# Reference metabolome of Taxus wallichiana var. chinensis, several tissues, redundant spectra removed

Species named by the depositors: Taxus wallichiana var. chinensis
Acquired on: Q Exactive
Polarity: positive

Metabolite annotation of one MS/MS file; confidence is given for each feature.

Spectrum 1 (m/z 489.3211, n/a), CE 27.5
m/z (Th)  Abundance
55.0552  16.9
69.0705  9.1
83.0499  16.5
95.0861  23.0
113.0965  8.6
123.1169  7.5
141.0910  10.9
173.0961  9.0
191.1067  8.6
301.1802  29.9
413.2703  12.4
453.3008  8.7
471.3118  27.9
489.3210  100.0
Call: Ion formula C29H45O6+; adduct and structure open. Class: Steroids and steroid derivatives.
Fragment ions: 489.3210 C29H45O6+ precursor; 471.3118 C29H43O5+ loss of H2O; 453.3008 C29H41O4+ loss of 2 H2O; 301.1802 C19H25O3+ loss of C10H20O3; 191.1067 C12H15O2+; 173.0961 C12H13O+; 141.0910 C8H13O2+; 123.1169 C9H15+; 113.0965 C7H13O+; 95.0861 C7H11+; 83.0499 C5H7O+; 69.0705 C5H9+; 55.0552 C4H7+

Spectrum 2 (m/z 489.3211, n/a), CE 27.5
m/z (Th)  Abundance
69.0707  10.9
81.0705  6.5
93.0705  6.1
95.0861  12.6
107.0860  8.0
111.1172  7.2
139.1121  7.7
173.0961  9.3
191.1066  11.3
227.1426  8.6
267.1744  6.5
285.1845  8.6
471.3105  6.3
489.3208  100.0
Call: Ion formula C29H45O6+; adduct and structure open.
Chance of each structure for C29H44O6 [M+H]+: 11% CCC1CC(C(C)(O)C2CCC3C4=CC(=O)C5CC(O)C(O)CC5(C)C4CCC32C)OC(=O)C1C (in silico); 3% CC=C1CC(C(C)(O)C2CCC3(O)C4=CC(=O)C5CC(O)C(O)CC5(C)C4CCC23C)OC1(C)C; 86% none of these
Fragment ions: 489.3208 C29H45O6+ precursor; 471.3105 C29H43O5+ loss of H2O; 285.1845 C19H25O2+; 267.1744 C19H23O+; 227.1426 C16H19O+; 191.1066 C12H15O2+; 173.0961 C12H13O+; 139.1121 C9H15O+; 111.1172 C8H15+; 107.0860 C8H11+; 95.0861 C7H11+; 93.0705 C7H9+; 81.0705 C6H9+; 69.0707 C5H9+

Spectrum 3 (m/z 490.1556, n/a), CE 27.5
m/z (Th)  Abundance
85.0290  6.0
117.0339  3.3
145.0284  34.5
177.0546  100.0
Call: Tentative composition C20H28NO13+.
Fragment ions: 177.0546 C10H9O3+; 145.0284 C9H5O2+; 85.0290 C4H5O2+

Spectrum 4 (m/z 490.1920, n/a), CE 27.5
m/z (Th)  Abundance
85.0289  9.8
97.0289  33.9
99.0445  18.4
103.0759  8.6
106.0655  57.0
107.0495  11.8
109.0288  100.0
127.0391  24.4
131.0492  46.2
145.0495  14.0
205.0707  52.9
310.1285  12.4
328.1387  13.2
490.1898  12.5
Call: Ion formula C21H32NO12+; adduct and structure open.
Fragment ions: 490.1898 C21H32NO12+ precursor; 328.1387 C15H22NO7+ loss of C6H10O5; 310.1285 C15H20NO6+ loss of C6H12O6; 205.0707 C8H13O6+; 145.0495 C6H9O4+; 131.0492 C9H7O+; 127.0391 C6H7O3+; 109.0288 C6H5O2+; 107.0495 C7H7O+; 106.0655 C7H8N+; 103.0759 C5H11O2+; 99.0445 C5H7O2+; 97.0289 C5H5O2+; 85.0289 C4H5O2+

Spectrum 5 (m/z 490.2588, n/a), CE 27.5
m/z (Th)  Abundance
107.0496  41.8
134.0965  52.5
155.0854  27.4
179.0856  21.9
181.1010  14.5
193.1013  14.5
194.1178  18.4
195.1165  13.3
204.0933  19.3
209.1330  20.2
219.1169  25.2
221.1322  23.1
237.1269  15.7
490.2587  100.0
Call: Tentative composition C30H36NO5+.
Fragment ions: 490.2587 C30H36NO5+ precursor; 237.1269 C17H17O+; 221.1322 C17H17+; 219.1169 C17H15+; 209.1330 C16H17+; 204.0933 C16H12+•; 195.1165 C15H15+; 194.1178 C11H16NO2+; 193.1013 C15H13+; 181.1010 C14H13+; 179.0856 C14H11+; 155.0854 C12H11+; 134.0965 C9H12N+; 107.0496 C7H7O+

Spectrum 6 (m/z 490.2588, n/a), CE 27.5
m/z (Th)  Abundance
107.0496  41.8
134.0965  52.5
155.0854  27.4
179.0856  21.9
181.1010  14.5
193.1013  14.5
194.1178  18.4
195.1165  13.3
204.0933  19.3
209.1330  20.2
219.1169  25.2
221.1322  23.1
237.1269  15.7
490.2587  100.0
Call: Tentative composition C30H36NO5+.
Fragment ions: 490.2587 C30H36NO5+ precursor; 237.1269 C17H17O+; 221.1322 C17H17+; 219.1169 C17H15+; 209.1330 C16H17+; 204.0933 C16H12+•; 195.1165 C15H15+; 194.1178 C11H16NO2+; 193.1013 C15H13+; 181.1010 C14H13+; 179.0856 C14H11+; 155.0854 C12H11+; 134.0965 C9H12N+; 107.0496 C7H7O+

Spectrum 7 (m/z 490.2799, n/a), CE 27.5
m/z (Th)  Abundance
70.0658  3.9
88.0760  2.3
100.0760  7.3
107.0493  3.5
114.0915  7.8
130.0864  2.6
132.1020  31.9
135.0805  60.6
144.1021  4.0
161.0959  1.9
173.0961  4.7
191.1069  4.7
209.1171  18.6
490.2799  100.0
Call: Ion formula C27H40NO7+; adduct and structure open. Class: Benzene and substituted derivatives.
Fragment ions: 490.2799 C27H40NO7+ precursor; 209.1171 C12H17O3+; 191.1069 C12H15O2+; 173.0961 C12H13O+; 144.1021 C7H14NO2+; 135.0805 C9H11O+; 132.1020 C6H14NO2+; 130.0864 C6H12NO2+; 114.0915 C6H12NO+; 107.0493 C7H7O+; 100.0760 C5H10NO+; 70.0658 C4H8N+

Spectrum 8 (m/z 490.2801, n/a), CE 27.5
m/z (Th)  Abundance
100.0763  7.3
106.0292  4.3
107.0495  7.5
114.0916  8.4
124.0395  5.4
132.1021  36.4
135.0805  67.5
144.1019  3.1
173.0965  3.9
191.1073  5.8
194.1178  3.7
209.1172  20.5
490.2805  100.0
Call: Ion formula C27H40NO7+; adduct and structure open. Class: Benzene and substituted derivatives.
Fragment ions: 490.2805 C27H40NO7+ precursor; 209.1172 C12H17O3+; 194.1178 C11H16NO2+; 191.1073 C12H15O2+; 173.0965 C12H13O+; 144.1019 C7H14NO2+; 135.0805 C9H11O+; 132.1021 C6H14NO2+; 124.0395 C6H6NO2+; 114.0916 C6H12NO+; 107.0495 C7H7O+; 106.0292 C6H4NO+; 100.0763 C5H10NO+

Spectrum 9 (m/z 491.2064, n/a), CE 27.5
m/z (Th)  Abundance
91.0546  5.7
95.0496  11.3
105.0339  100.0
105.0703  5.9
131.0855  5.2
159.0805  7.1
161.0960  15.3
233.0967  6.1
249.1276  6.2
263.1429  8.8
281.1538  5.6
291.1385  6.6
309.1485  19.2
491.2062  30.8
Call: Ion formula C29H31O7+; adduct and structure open.
Fragment ions: 491.2062 C29H31O7+ precursor; 309.1485 C20H21O3+ loss of C9H10O4; 291.1385 C20H19O2+; 281.1538 C19H21O2+; 263.1429 C19H19O+; 249.1276 C18H17O+; 233.0967 C17H13O+; 161.0960 C11H13O+; 159.0805 C11H11O+; 131.0855 C10H11+; 105.0703 C8H9+; 105.0339 C7H5O+; 95.0496 C6H7O+; 91.0546 C7H7+

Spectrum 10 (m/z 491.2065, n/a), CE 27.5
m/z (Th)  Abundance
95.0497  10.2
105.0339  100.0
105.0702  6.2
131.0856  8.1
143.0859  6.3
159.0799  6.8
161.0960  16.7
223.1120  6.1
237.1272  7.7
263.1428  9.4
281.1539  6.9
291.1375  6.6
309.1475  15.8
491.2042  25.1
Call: Ion formula C29H31O7+; adduct and structure open.
Fragment ions: 491.2042 C29H31O7+ precursor; 291.1375 C20H19O2+; 281.1539 C19H21O2+; 263.1428 C19H19O+; 237.1272 C17H17O+; 223.1120 C16H15O+; 161.0960 C11H13O+; 159.0799 C11H11O+; 143.0859 C11H11+; 131.0856 C10H11+; 105.0702 C8H9+; 105.0339 C7H5O+; 95.0497 C6H7O+

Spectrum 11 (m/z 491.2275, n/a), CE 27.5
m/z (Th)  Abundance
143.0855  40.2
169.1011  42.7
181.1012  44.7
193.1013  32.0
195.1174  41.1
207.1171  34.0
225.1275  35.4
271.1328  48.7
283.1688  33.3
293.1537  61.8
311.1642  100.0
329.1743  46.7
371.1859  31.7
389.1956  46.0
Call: Ion formula C26H35O9+; adduct and structure open.
Fragment ions: 389.1956 C22H29O6+ loss of C4H6O3; 371.1859 C22H27O5+ loss of C4H8O4; 329.1743 C20H25O4+ loss of C6H10O5; 311.1642 C20H23O3+ loss of C6H12O6; 293.1537 C20H21O2+ loss of C6H14O7; 283.1688 C19H23O2+; 271.1328 C17H19O3+; 225.1275 C16H17O+; 207.1171 C16H15+; 195.1174 C15H15+; 193.1013 C15H13+; 181.1012 C14H13+; 169.1011 C13H13+; 143.0855 C11H11+

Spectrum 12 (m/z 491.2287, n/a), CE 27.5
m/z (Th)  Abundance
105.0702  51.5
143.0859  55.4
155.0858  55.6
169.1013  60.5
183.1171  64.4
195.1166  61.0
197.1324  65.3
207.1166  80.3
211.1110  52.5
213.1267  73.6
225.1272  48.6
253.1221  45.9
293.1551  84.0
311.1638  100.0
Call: Ion formula C26H35O9+; adduct and structure open.
Fragment ions: 311.1638 C20H23O3+ loss of C6H12O6; 253.1221 C17H17O2+; 225.1272 C16H17O+; 213.1267 C15H17O+; 211.1110 C15H15O+; 207.1166 C16H15+; 197.1324 C15H17+; 195.1166 C15H15+; 183.1171 C14H15+; 169.1013 C13H13+; 155.0858 C12H11+; 143.0859 C11H11+; 105.0702 C8H9+

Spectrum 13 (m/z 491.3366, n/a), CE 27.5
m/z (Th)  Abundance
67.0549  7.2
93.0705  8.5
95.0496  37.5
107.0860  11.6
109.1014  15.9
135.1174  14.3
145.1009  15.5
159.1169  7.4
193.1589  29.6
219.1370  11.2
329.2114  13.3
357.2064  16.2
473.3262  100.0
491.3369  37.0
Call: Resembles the [M+H]+ spectrum of Ergosta-7,24(28)-dien-6-one, 2,3,14,20,22-pentahydroxy-, (2beta,3beta,5beta,22R)- (C=C(CC(O)C(C)(O)C1CCC2(O)C3=CC(=O)C4CC(O)C(O)CC4(C)C3CCC12C)C(C)C, m/z 477.3211); the precursor differs by +CH2. That gives C29H46O6 ([M+H]+). Treat the relationship as a lead only.
Fragment ions: 491.3369 C29H47O6+ precursor; 473.3262 C29H45O5+ loss of H2O; 329.2114 C21H29O3+ loss of C8H18O3; 193.1589 C13H21O+; 159.1169 C12H15+; 145.1009 C11H13+; 135.1174 C10H15+; 109.1014 C8H13+; 107.0860 C8H11+; 95.0496 C6H7O+; 93.0705 C7H9+; 67.0549 C5H7+

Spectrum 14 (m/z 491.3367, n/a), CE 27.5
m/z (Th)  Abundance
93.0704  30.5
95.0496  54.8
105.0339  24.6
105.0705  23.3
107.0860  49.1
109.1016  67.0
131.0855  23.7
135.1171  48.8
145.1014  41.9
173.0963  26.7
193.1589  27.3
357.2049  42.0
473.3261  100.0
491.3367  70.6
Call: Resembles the [M+H]+ spectrum of Ergosta-7,24(28)-dien-6-one, 2,3,14,20,22-pentahydroxy-, (2beta,3beta,5beta,22R)- (C=C(CC(O)C(C)(O)C1CCC2(O)C3=CC(=O)C4CC(O)C(O)CC4(C)C3CCC12C)C(C)C, m/z 477.3211); the precursor differs by +CH2. Formula C29H46O6, [M+H]+. Likely change: one more CH2 (methylated form or homolog). The scaffold is a hypothesis.
Fragment ions: 491.3367 C29H47O6+ precursor; 473.3261 C29H45O5+ loss of H2O; 193.1589 C13H21O+; 173.0963 C12H13O+; 145.1014 C11H13+; 135.1171 C10H15+; 131.0855 C10H11+; 109.1016 C8H13+; 107.0860 C8H11+; 105.0705 C8H9+; 95.0496 C6H7O+; 93.0704 C7H9+

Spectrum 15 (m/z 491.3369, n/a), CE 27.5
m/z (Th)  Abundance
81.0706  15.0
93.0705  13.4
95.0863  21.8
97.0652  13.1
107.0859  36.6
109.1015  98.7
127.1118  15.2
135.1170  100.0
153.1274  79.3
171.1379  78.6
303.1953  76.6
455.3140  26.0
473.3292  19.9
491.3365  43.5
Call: Ion formula C29H47O6+; adduct and structure open. Class: Steroids and steroid derivatives.
Fragment ions: 491.3365 C29H47O6+ precursor; 303.1953 C19H27O3+ loss of C10H20O3; 171.1379 C10H19O2+; 153.1274 C10H17O+; 135.1170 C10H15+; 127.1118 C8H15O+; 109.1015 C8H13+; 107.0859 C8H11+; 97.0652 C6H9O+; 95.0863 C7H11+; 93.0705 C7H9+; 81.0706 C6H9+

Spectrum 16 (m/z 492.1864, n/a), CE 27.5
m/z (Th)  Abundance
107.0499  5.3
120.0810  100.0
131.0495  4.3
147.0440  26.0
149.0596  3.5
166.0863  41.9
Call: Precursor ion composition C24H30NO10+; no structure assigned.
Fragment ions: 166.0863 C9H12NO2+; 147.0440 C9H7O2+; 131.0495 C9H7O+; 107.0499 C7H7O+

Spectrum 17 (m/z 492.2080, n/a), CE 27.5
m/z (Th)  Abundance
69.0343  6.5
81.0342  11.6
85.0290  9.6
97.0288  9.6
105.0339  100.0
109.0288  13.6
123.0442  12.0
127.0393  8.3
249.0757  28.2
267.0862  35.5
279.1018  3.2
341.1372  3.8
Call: Ion C21H34NO12+, likely [M+NH4]+ of C21H30O12; structure open.
Fragment ions: 267.0862 C13H15O6+; 249.0757 C13H13O5+; 127.0393 C6H7O3+; 123.0442 C7H7O2+; 109.0288 C6H5O2+; 105.0339 C7H5O+; 97.0288 C5H5O2+; 85.0290 C4H5O2+; 81.0342 C5H5O+; 69.0343 C4H5O+

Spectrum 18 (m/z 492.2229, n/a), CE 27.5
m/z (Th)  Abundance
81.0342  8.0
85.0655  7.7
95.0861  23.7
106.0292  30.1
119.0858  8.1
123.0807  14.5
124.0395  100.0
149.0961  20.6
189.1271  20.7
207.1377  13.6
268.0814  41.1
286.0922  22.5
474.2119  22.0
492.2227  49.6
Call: Ion formula C25H34NO9+; adduct and structure open.
Fragment ions: 492.2227 C25H34NO9+ precursor; 474.2119 C25H32NO8+ loss of H2O; 286.0922 C12H16NO7+; 268.0814 C12H14NO6+; 207.1377 C13H19O2+; 189.1271 C13H17O+; 149.0961 C10H13O+; 124.0395 C6H6NO2+; 123.0807 C8H11O+; 119.0858 C9H11+; 106.0292 C6H4NO+; 95.0861 C7H11+; 85.0655 C5H9O+; 81.0342 C5H5O+

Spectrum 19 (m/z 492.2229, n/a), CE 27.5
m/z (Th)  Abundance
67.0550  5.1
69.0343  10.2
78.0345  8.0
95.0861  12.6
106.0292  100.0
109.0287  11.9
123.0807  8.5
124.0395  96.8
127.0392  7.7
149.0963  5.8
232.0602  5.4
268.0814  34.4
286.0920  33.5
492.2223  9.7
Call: Ion formula C25H34NO9+; adduct and structure open.
Fragment ions: 492.2223 C25H34NO9+ precursor; 286.0920 C12H16NO7+; 268.0814 C12H14NO6+; 232.0602 C12H10NO4+; 149.0963 C10H13O+; 127.0392 C6H7O3+; 124.0395 C6H6NO2+; 123.0807 C8H11O+; 109.0287 C6H5O2+; 106.0292 C6H4NO+; 95.0861 C7H11+; 78.0345 C5H4N+; 69.0343 C4H5O+; 67.0550 C5H7+

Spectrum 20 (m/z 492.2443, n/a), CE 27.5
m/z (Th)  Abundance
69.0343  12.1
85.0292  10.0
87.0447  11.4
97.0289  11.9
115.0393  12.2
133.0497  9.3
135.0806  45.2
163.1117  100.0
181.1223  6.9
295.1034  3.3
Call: Ion C22H38NO11+, likely [M+NH4]+ of C22H34O11; structure open.
Fragment ions: 181.1223 C11H17O2+; 163.1117 C11H15O+; 135.0806 C9H11O+; 133.0497 C5H9O4+; 115.0393 C5H7O3+; 97.0289 C5H5O2+; 87.0447 C4H7O2+; 85.0292 C4H5O2+; 69.0343 C4H5O+

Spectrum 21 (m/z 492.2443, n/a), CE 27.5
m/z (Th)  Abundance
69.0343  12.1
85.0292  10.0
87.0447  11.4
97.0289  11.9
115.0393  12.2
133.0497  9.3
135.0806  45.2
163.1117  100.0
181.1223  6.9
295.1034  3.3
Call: Ion C22H38NO11+, likely [M+NH4]+ of C22H34O11; structure open.
Fragment ions: 181.1223 C11H17O2+; 163.1117 C11H15O+; 135.0806 C9H11O+; 133.0497 C5H9O4+; 115.0393 C5H7O3+; 97.0289 C5H5O2+; 87.0447 C4H7O2+; 85.0292 C4H5O2+; 69.0343 C4H5O+

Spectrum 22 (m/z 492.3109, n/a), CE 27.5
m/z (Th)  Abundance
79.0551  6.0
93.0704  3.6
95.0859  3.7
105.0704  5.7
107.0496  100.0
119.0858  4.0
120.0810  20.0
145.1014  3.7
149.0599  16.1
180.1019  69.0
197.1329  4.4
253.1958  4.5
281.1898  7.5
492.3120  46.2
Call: Ion formula C31H42NO4+; adduct and structure open.
Fragment ions: 492.3120 C31H42NO4+ precursor; 281.1898 C20H25O+; 253.1958 C19H25+; 197.1329 C15H17+; 180.1019 C10H14NO2+; 149.0599 C9H9O2+; 120.0810 C8H10N+; 119.0858 C9H11+; 107.0496 C7H7O+; 105.0704 C8H9+; 79.0551 C6H7+

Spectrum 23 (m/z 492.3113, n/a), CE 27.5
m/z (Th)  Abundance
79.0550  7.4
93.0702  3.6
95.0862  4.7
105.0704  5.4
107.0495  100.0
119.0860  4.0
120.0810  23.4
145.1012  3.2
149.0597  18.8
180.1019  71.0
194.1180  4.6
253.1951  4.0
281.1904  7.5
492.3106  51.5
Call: Ion formula C31H42NO4+; adduct and structure open.
Fragment ions: 492.3106 C31H42NO4+ precursor; 281.1904 C20H25O+; 253.1951 C19H25+; 194.1180 C11H16NO2+; 180.1019 C10H14NO2+; 149.0597 C9H9O2+; 120.0810 C8H10N+; 119.0860 C9H11+; 107.0495 C7H7O+; 105.0704 C8H9+; 95.0862 C7H11+; 79.0550 C6H7+

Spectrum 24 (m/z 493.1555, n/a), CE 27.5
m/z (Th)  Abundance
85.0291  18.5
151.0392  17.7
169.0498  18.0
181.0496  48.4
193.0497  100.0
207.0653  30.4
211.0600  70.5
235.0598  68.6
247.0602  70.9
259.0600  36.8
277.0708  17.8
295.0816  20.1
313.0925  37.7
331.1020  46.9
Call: Ion formula C20H29O14+; adduct and structure open. Class: Organooxygen compounds.
Fragment ions: 331.1020 C14H19O9+ loss of C6H10O5; 313.0925 C14H17O8+ loss of C6H12O6; 295.0816 C14H15O7+ loss of C6H14O7; 259.0600 C14H11O5+; 247.0602 C13H11O5+; 235.0598 C12H11O5+; 211.0600 C10H11O5+; 207.0653 C11H11O4+; 193.0497 C10H9O4+; 181.0496 C9H9O4+; 169.0498 C8H9O4+; 151.0392 C8H7O3+; 85.0291 C4H5O2+

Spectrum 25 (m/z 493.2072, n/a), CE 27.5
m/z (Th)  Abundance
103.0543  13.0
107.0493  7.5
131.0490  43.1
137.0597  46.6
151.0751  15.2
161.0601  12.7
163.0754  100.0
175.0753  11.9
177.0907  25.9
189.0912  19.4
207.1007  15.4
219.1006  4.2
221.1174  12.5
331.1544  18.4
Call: Ion formula C25H33O10+; adduct and structure open.
Fragment ions: 331.1544 C19H23O5+ loss of C6H10O5; 221.1174 C13H17O3+; 189.0912 C12H13O2+; 177.0907 C11H13O2+; 175.0753 C11H11O2+; 163.0754 C10H11O2+; 161.0601 C10H9O2+; 151.0751 C9H11O2+; 137.0597 C8H9O2+; 131.0490 C9H7O+; 107.0493 C7H7O+; 103.0543 C8H7+

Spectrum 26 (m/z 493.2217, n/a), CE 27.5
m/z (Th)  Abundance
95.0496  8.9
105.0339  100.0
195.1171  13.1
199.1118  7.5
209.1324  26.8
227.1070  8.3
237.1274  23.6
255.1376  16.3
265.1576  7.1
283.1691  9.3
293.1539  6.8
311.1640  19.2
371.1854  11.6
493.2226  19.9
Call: Ion formula C29H33O7+; adduct and structure open.
Fragment ions: 493.2226 C29H33O7+ precursor; 371.1854 C22H27O5+ loss of C7H6O2; 311.1640 C20H23O3+ loss of C9H10O4; 293.1539 C20H21O2+; 283.1691 C19H23O2+; 255.1376 C17H19O2+; 237.1274 C17H17O+; 227.1070 C15H15O2+; 209.1324 C16H17+; 199.1118 C14H15O+; 195.1171 C15H15+; 105.0339 C7H5O+; 95.0496 C6H7O+

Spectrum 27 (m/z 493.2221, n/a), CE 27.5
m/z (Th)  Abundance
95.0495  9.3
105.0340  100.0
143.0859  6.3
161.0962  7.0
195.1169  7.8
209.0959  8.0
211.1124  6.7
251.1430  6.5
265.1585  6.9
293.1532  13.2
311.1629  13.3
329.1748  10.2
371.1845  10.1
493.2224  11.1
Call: Ion formula C29H33O7+; adduct and structure open.
Fragment ions: 493.2224 C29H33O7+ precursor; 371.1845 C22H27O5+ loss of C7H6O2; 329.1748 C20H25O4+ loss of C9H8O3; 293.1532 C20H21O2+; 265.1585 C19H21O+; 251.1430 C18H19O+; 211.1124 C15H15O+; 209.0959 C15H13O+; 195.1169 C15H15+; 161.0962 C11H13O+; 143.0859 C11H11+; 105.0340 C7H5O+; 95.0495 C6H7O+

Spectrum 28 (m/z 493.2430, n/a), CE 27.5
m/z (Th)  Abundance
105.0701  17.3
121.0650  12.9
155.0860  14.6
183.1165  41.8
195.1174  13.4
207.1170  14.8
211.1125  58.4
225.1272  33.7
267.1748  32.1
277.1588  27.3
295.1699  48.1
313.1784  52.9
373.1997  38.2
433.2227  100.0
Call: Ion C26H37O9+, likely [M+H]+ of C26H36O9; structure open.
Chance of each structure for C26H36O9 [M+H]+: 14% CC(=O)OC1C2=C(C)C(=O)CC(C(OC(C)=O)C3C(C)(CCC4OCC43O)C1OC(C)=O)C2(C)C; 5% CC(=O)OC1C2=C(C)C(=O)CC(C(OC(C)=O)C3C(C)(CCC(O)C34CO4)C1OC(C)=O)C2(C)C; 5% C=C1C(O)CC(O)C2(C)C(OC(C)=O)C(OC(C)=O)C3=C(C)C(=O)CC(C(OC(C)=O)C12)C3(C)C (in silico); 76% none of these
Fragment ions: 433.2227 C24H33O7+ loss of C2H4O2; 295.1699 C20H23O2+ loss of C6H14O7; 267.1748 C19H23O+; 225.1272 C16H17O+; 211.1125 C15H15O+; 207.1170 C16H15+; 195.1174 C15H15+; 183.1165 C14H15+; 155.0860 C12H11+; 121.0650 C8H9O+; 105.0701 C8H9+

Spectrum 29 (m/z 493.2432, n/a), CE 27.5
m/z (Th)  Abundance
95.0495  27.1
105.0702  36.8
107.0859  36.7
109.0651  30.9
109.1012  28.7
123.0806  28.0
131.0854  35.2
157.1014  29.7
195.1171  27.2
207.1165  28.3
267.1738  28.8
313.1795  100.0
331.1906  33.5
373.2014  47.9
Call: Ion formula C26H37O9+; adduct and structure open.
Fragment ions: 373.2014 C22H29O5+ loss of C4H8O4; 331.1906 C20H27O4+ loss of C6H10O5; 313.1795 C20H25O3+ loss of C6H12O6; 267.1738 C19H23O+; 207.1165 C16H15+; 195.1171 C15H15+; 157.1014 C12H13+; 131.0854 C10H11+; 123.0806 C8H11O+; 109.1012 C8H13+; 109.0651 C7H9O+; 107.0859 C8H11+; 105.0702 C8H9+; 95.0495 C6H7O+

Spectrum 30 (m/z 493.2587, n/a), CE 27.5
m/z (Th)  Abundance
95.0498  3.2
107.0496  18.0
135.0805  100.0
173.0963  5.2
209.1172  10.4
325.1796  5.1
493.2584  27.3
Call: Ion formula C30H37O6+; adduct and structure open. Class: Benzene and substituted derivatives.
Fragment ions: 493.2584 C30H37O6+ precursor; 325.1796 C21H25O3+ loss of C9H12O3; 209.1172 C12H17O3+; 173.0963 C12H13O+; 135.0805 C9H11O+; 107.0496 C7H7O+

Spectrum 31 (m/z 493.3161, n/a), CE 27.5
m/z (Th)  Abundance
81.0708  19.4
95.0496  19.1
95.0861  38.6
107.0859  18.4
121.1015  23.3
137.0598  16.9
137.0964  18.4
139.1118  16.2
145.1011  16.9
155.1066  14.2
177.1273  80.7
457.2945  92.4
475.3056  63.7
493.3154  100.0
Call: Ion formula C28H45O7+; adduct and structure open. Class: Steroids and steroid derivatives.
Fragment ions: 493.3154 C28H45O7+ precursor; 475.3056 C28H43O6+ loss of H2O; 457.2945 C28H41O5+ loss of 2 H2O; 177.1273 C12H17O+; 155.1066 C9H15O2+; 145.1011 C11H13+; 139.1118 C9H15O+; 137.0964 C9H13O+; 137.0598 C8H9O2+; 121.1015 C9H13+; 107.0859 C8H11+; 95.0861 C7H11+; 95.0496 C6H7O+; 81.0708 C6H9+

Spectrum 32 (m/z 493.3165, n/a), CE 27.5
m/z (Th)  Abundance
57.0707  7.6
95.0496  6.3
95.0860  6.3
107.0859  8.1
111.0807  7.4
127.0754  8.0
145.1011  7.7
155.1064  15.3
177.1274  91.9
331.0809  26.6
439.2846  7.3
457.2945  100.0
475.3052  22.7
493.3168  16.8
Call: Ion formula C28H45O7+; adduct and structure open. Class: Steroids and steroid derivatives.
Fragment ions: 493.3168 C28H45O7+ precursor; 475.3052 C28H43O6+ loss of H2O; 457.2945 C28H41O5+ loss of 2 H2O; 439.2846 C28H39O4+ loss of 3 H2O; 177.1274 C12H17O+; 155.1064 C9H15O2+; 145.1011 C11H13+; 127.0754 C7H11O2+; 111.0807 C7H11O+; 107.0859 C8H11+; 95.0860 C7H11+; 95.0496 C6H7O+; 57.0707 C4H9+

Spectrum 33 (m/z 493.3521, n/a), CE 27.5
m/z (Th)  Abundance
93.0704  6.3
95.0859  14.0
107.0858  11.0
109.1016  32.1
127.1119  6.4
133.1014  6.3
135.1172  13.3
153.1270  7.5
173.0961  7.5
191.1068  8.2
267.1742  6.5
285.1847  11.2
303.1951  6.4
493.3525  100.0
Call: Ion formula C29H49O6+; adduct and structure open. Class: Steroids and steroid derivatives.
Fragment ions: 493.3525 C29H49O6+ precursor; 303.1951 C19H27O3+ loss of C10H22O3; 267.1742 C19H23O+; 191.1068 C12H15O2+; 173.0961 C12H13O+; 153.1270 C10H17O+; 135.1172 C10H15+; 133.1014 C10H13+; 127.1119 C8H15O+; 109.1016 C8H13+; 107.0858 C8H11+; 95.0859 C7H11+; 93.0704 C7H9+
